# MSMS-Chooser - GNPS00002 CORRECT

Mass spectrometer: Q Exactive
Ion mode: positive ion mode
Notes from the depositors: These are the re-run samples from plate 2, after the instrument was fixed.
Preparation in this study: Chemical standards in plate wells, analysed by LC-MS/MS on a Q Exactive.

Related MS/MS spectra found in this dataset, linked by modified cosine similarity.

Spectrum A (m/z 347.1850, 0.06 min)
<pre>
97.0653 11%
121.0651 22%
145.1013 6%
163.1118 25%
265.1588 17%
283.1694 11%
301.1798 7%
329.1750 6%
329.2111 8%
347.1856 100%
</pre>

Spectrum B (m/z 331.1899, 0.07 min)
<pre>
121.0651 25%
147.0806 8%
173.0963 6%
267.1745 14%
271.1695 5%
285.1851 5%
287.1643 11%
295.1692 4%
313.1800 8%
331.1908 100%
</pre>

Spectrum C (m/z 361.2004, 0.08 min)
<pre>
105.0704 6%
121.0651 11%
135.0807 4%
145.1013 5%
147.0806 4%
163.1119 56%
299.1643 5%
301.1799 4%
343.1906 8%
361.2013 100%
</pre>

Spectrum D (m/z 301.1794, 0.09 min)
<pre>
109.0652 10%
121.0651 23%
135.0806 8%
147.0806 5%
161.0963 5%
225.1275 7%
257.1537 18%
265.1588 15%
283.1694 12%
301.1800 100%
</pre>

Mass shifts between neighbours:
C vs A: delta m/z 14.0154, +CH2
A vs D: delta m/z 46.0056, +CH2O2
B vs D: delta m/z 30.0105, +CH2O

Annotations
C: Assigned ions: 343.1906 C21H27O4+, 163.1119 C11H15O+, 121.0651 C8H9O+. Putatively Cortisone (C21H28O5, [M+H]+): C1CC2C3CCC4=CC(=O)CCC4(C)C3C(=O)CC2(C)C1(O)C(=O)CO
A: Ion C20H27O5+, likely [M+H]+ of C20H26O5; structure open.
D: The ion is C19H25O3+.
B: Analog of adrenosterone (CC12CC(=O)C3C(CCC4=CC(=O)CCC43C)C1CCC2=O); mass difference +30.0106, +CH2O. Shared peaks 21, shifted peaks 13. Formula C20H26O4, [M+H]+. The scaffold is a hypothesis.
